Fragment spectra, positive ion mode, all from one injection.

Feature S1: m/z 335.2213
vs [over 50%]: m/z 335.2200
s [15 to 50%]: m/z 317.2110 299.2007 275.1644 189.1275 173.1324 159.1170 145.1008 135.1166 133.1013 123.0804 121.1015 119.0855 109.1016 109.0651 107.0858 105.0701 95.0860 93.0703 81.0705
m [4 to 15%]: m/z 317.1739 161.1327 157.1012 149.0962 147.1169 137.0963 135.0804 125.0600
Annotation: No confident match or formula. Eluted at 9.0 min.

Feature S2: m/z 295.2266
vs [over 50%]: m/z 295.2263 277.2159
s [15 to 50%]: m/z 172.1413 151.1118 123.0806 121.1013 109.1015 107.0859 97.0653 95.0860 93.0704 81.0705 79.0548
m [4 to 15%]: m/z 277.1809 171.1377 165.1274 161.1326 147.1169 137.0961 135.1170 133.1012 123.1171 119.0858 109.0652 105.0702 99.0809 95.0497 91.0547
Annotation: Composition C18H31O3+; not identified further. Eluted at 9.0 min.
Assigned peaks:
- 295.2263 C18H31O3+ (precursor)
- 277.2159 C18H29O2+ loss of H2O
- 171.1377 C10H19O2+ loss of C8H12O
- 165.1274 C11H17O+ loss of C7H14O2
- 161.1326 C12H17+ loss of C6H14O3
- 151.1118 C10H15O+ loss of C8H16O2
- 147.1169 C11H15+ loss of C7H16O3
- 137.0961 C9H13O+ loss of C9H18O2
- 135.1170 C10H15+ loss of C8H16O3
- 133.1012 C10H13+ loss of C8H18O3
- 123.1171 C9H15+ loss of C9H16O3
- 123.0806 C8H11O+ loss of C10H20O2
- 121.1013 C9H13+ loss of C9H18O3
- 119.0858 C9H11+ loss of C9H20O3
- 109.1015 C8H13+ loss of C10H18O3
- 109.0652 C7H9O+ loss of C11H22O2
- 107.0859 C8H11+ loss of C10H20O3
- 105.0702 C8H9+ loss of C10H22O3
- 99.0809 C6H11O+ loss of C12H20O2
- 97.0653 C6H9O+ loss of C12H22O2
- 95.0860 C7H11+
- 95.0497 C6H7O+
- 93.0704 C7H9+
- 91.0547 C7H7+
- 81.0705 C6H9+
- 79.0548 C6H7+

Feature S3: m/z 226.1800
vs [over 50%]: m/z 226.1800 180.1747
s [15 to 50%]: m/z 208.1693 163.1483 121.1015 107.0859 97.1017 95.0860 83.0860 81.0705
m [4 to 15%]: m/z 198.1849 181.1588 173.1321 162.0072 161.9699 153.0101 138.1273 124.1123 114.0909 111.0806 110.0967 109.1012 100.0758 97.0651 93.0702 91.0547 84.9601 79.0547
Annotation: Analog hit: Brassylic acid | O=C(O)CCCCCCCCCCCC(=O)O | [M+H-H2O]+ | delta -0.9840 | +HN -O. That gives C13H24NO2+. The link is tentative. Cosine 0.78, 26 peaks. Eluted at 9.1 min.
Assigned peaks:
- 226.1800 C13H24NO2+ (precursor)
- 208.1693 C13H22NO+ loss of H2O
- 181.1588 C12H21O+ loss of CH3NO
- 180.1747 C12H22N+ loss of CH2O2
- 173.1321 C13H17+ loss of 2 H2O + NH3
- 163.1483 C12H19+ loss of CH5NO2
- 138.1273 C9H16N+ loss of C4H8O2
- 124.1123 C8H14N+ loss of C5H10O2
- 121.1015 C9H13+ loss of C4H11NO2
- 114.0909 C6H12NO+ loss of C7H12O
- 111.0806 C7H11O+ loss of C6H13NO
- 110.0967 C7H12N+ loss of C6H12O2
- 109.1012 C8H13+ loss of C5H11NO2
- 107.0859 C8H11+ loss of C5H13NO2
- 100.0758 C5H10NO+ loss of C8H14O
- 97.1017 C7H13+ loss of C6H11NO2
- 97.0651 C6H9O+ loss of C7H15NO
- 95.0860 C7H11+ loss of C6H13NO2
- 93.0702 C7H9+ loss of C6H15NO2
- 91.0547 C7H7+ loss of C6H17NO2
- 83.0860 C6H11+ loss of C7H13NO2
- 81.0705 C6H9+ loss of C7H15NO2
- 79.0547 C6H7+ loss of C7H17NO2

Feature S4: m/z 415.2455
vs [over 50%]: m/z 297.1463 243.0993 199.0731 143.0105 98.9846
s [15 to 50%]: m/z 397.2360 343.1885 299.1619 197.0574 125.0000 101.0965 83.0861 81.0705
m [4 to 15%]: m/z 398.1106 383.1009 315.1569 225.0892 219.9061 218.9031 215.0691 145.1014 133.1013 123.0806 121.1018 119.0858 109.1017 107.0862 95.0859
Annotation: [M+H]+ of C18H39O8P; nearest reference CCCCOCCOP(=O)(OCCOCCCC)OCCOCCC(C)O, or a close isomer. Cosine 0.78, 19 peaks. Eluted at 9.1 min.
Assigned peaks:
- 397.2360 C18H38O7P+ loss of H2O
- 343.1885 C14H32O7P+ loss of C4H8O
- 315.1569 C12H28O7P+ loss of C6H12O
- 299.1619 C12H28O6P+ loss of C6H12O2
- 297.1463 C12H26O6P+ loss of C6H14O2
- 243.0993 C8H20O6P+ loss of C10H20O2
- 225.0892 C8H18O5P+ loss of C10H22O3
- 215.0691 C6H16O6P+
- 199.0731 C6H16O5P+
- 197.0574 C6H14O5P+
- 143.0105 C2H8O5P+
- 125.0000 C2H6O4P+
- 101.0965 C6H13O+
- 98.9846 H4O4P+
- 83.0861 C6H11+
- 81.0705 C6H9+

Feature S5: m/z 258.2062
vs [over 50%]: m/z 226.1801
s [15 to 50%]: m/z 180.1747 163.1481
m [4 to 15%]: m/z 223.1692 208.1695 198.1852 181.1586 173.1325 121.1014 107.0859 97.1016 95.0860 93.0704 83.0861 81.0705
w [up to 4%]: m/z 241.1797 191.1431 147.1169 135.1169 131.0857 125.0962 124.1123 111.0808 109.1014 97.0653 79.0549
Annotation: Composition C14H28NO3+; not identified further. Eluted at 9.1 min.
Assigned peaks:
- 226.1801 C13H24NO2+ loss of CH4O
- 223.1692 C14H23O2+ loss of H2O + NH3
- 208.1695 C13H22NO+ loss of CH6O2
- 198.1852 C12H24NO+ loss of C2H4O2
- 181.1586 C12H21O+ loss of C2H7NO2
- 180.1747 C12H22N+ loss of C2H6O3
- 173.1325 C13H17+ loss of CH11NO3
- 163.1481 C12H19+ loss of C2H9NO3
- 121.1014 C9H13+ loss of C5H15NO3
- 107.0859 C8H11+ loss of C6H17NO3
- 97.1016 C7H13+ loss of C7H15NO3
- 95.0860 C7H11+ loss of C7H17NO3
- 93.0704 C7H9+ loss of C7H19NO3
- 83.0861 C6H11+ loss of C8H17NO3
- 81.0705 C6H9+ loss of C8H19NO3

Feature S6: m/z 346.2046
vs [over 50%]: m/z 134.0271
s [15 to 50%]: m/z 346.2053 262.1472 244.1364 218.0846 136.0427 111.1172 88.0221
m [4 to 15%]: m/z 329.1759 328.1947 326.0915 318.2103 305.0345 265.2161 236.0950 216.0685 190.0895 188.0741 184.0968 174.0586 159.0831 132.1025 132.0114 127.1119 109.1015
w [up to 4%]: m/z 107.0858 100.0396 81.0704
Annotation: Ion C17H32NO4S+, likely [M+H]+ of C17H31NO4S; structure open. Eluted at 9.1 min.
Assigned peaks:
- 346.2053 C17H32NO4S+ (precursor)
- 328.1947 C17H30NO3S+ loss of H2O
- 318.2103 C16H32NO3S+ loss of CO
- 265.2161 C17H29O2+ loss of H3NO2S
- 262.1472 C12H24NO3S+ loss of C5H8O
- 244.1364 C12H22NO2S+ loss of C5H10O2
- 236.0950 C9H18NO4S+ loss of C8H14
- 218.0846 C9H16NO3S+ loss of C8H16O
- 216.0685 C9H14NO3S+ loss of C8H18O
- 190.0895 C8H16NO2S+ loss of C9H16O2
- 188.0741 C8H14NO2S+ loss of C9H18O2
- 184.0968 C9H14NO3+ loss of C8H18OS
- 174.0586 C7H12NO2S+ loss of C10H20O2
- 159.0831 C8H15OS+ loss of C9H17NO3
- 136.0427 C4H10NO2S+
- 134.0271 C4H8NO2S+
- 132.1025 C6H14NO2+
- 132.0114 C4H6NO2S+
- 127.1119 C8H15O+
- 111.1172 C8H15+
- 109.1015 C8H13+
- 88.0221 C3H6NS+

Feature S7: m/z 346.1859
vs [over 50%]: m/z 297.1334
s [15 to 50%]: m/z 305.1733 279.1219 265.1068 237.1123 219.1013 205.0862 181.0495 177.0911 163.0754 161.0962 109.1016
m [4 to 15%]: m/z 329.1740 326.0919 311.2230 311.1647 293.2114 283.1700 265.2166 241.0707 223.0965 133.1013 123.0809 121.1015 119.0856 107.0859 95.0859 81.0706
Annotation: Ion C16H28NO7+, likely [M+NH4]+ of C16H24O7; structure open. Eluted at 9.0 min.
Assigned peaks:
- 297.1334 C15H21O6+ loss of CH7NO
- 265.1068 C14H17O5+ loss of C2H11NO2
- 237.1123 C13H17O4+ loss of C3H11NO3
- 219.1013 C13H15O3+ loss of C3H13NO4
- 181.0495 C9H9O4+ loss of C7H19NO3
- 177.0911 C11H13O2+ loss of C5H15NO5
- 163.0754 C10H11O2+ loss of C6H17NO5
- 161.0962 C11H13O+ loss of C5H15NO6
- 133.1013 C10H13+
- 123.0809 C8H11O+
- 121.1015 C9H13+
- 119.0856 C9H11+
- 109.1016 C8H13+
- 107.0859 C8H11+
- 95.0859 C7H11+
- 81.0706 C6H9+

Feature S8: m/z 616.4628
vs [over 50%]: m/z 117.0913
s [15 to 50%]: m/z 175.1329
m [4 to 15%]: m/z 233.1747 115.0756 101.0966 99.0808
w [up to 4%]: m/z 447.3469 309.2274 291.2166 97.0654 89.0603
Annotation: PPG (10), CC(O)COC(C)COC(C)COC(C)COC(C)COC(C)COC(C)COC(C)COC(C)COC(C)CO or a close isomer (C30H62O11, [M+NH4]+). Likely class: Organooxygen compounds. Eluted at 9.1 min.
Candidates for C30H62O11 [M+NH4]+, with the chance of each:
- 48% PPG (10), CC(O)COC(C)COC(C)COC(C)COC(C)COC(C)COC(C)COC(C)COC(C)COC(C)CO
- 10% CC(O)COC(C)COC(C)COC(C)COC(C)COCC(C)OCC(C)OCC(C)OCC(C)OCC(C)O
- 42% none of these
Assigned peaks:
- 233.1747 C12H25O4+
- 175.1329 C9H19O3+
- 117.0913 C6H13O2+
- 115.0756 C6H11O2+
- 101.0966 C6H13O+
- 99.0808 C6H11O+

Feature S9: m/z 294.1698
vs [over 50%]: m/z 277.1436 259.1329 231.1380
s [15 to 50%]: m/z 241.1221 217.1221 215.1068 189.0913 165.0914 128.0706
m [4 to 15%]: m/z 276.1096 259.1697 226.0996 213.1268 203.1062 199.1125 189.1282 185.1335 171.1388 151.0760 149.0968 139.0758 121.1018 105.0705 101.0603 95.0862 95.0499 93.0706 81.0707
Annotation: Composition C16H24NO4+; not identified further. Eluted at 9.1 min.
Assigned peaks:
- 277.1436 C16H21O4+ loss of NH3
- 259.1329 C16H19O3+ loss of H2O + NH3
- 241.1221 C16H17O2+ loss of 2 H2O + NH3
- 231.1380 C15H19O2+ loss of CH5NO2
- 217.1221 C14H17O2+ loss of C2H7NO2
- 215.1068 C14H15O2+ loss of C2H9NO2
- 213.1268 C15H17O+ loss of CH7NO3
- 203.1062 C13H15O2+ loss of C3H9NO2
- 199.1125 C14H15O+ loss of C2H9NO3
- 189.1282 C13H17O+ loss of C3H7NO3
- 189.0913 C12H13O2+ loss of C4H11NO2
- 185.1335 C14H17+ loss of C2H7NO4
- 171.1388 C10H19O2+ loss of C6H5NO2
- 165.0914 C10H13O2+ loss of C6H11NO2
- 151.0760 C9H11O2+ loss of C7H13NO2
- 149.0968 C10H13O+ loss of C6H11NO3
- 139.0758 C8H11O2+ loss of C8H13NO2
- 121.1018 C9H13+ loss of C7H11NO4
- 105.0705 C8H9+ loss of C8H15NO4
- 101.0603 C5H9O2+ loss of C11H15NO2
- 95.0862 C7H11+ loss of C9H13NO4
- 95.0499 C6H7O+ loss of C10H17NO3
- 93.0706 C7H9+
- 81.0707 C6H9+

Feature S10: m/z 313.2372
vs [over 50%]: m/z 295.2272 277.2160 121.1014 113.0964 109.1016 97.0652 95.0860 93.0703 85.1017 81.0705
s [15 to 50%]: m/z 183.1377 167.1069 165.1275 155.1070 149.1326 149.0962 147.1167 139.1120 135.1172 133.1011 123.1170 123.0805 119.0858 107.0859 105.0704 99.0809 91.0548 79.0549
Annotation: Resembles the [M+H-H2O]+ spectrum of FA 18:2;O3 (m/z 311.2217); the precursor differs by +H2. That gives C18H33O4+. The formula is firmer than the structure. Eluted at 9.0 min.
Assigned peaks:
- 295.2272 C18H31O3+ loss of H2O
- 277.2160 C18H29O2+ loss of 2 H2O
- 165.1275 C11H17O+ loss of C7H16O3
- 149.1326 C11H17+ loss of C7H16O4
- 149.0962 C10H13O+ loss of C8H20O3
- 147.1167 C11H15+ loss of C7H18O4
- 139.1120 C9H15O+ loss of C9H18O3
- 135.1172 C10H15+ loss of C8H18O4
- 133.1011 C10H13+ loss of C8H20O4
- 123.1170 C9H15+ loss of C9H18O4
- 123.0805 C8H11O+ loss of C10H22O3
- 121.1014 C9H13+ loss of C9H20O4
- 119.0858 C9H11+ loss of C9H22O4
- 113.0964 C7H13O+
- 109.1016 C8H13+
- 107.0859 C8H11+
- 105.0704 C8H9+
- 99.0809 C6H11O+
- 97.0652 C6H9O+
- 95.0860 C7H11+
- 93.0703 C7H9+
- 91.0548 C7H7+
- 85.1017 C6H13+
- 81.0705 C6H9+
- 79.0549 C6H7+

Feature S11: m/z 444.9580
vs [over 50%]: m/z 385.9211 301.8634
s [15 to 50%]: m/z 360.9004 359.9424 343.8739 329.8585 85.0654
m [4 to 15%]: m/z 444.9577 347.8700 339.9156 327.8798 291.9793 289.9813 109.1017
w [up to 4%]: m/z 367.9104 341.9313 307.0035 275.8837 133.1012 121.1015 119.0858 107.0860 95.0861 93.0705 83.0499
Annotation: Not annotated. Eluted at 9.0 min.

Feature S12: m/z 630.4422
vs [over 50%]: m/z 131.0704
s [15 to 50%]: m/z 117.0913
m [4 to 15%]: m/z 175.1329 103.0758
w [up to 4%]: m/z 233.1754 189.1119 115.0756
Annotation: Ion C30H64NO12+, likely [M+NH4]+ of C30H60O12; structure open. Eluted at 9.1 min.
Candidates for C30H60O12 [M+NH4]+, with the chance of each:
- 9% CC(O)COC(C)COC(C)COC(C)COC(C)COC(C)COC(C)COC(C)COC(C)COC(C)C(=O)O (in silico)
- 6% CC(O)COC(C)COC(C)COC(C)COC(C)COC(C)COC(C)COC(C)COC(C)COCCC(=O)O
- 85% none of these
Assigned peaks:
- 175.1329 C9H19O3+
- 131.0704 C6H11O3+
- 117.0913 C6H13O2+
- 103.0758 C5H11O2+

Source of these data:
Source given for the study: environmental samples
Instrument: Q Exactive
Sample metadata: depth (m): 15; method: C18 reverse phase, Q Exactive; setting: nearshore; material: seawater dissolved organic matter; extract: solid phase extraction (PPL), methanol elution
Study: DOM samples from Aruba 2019
MassIVE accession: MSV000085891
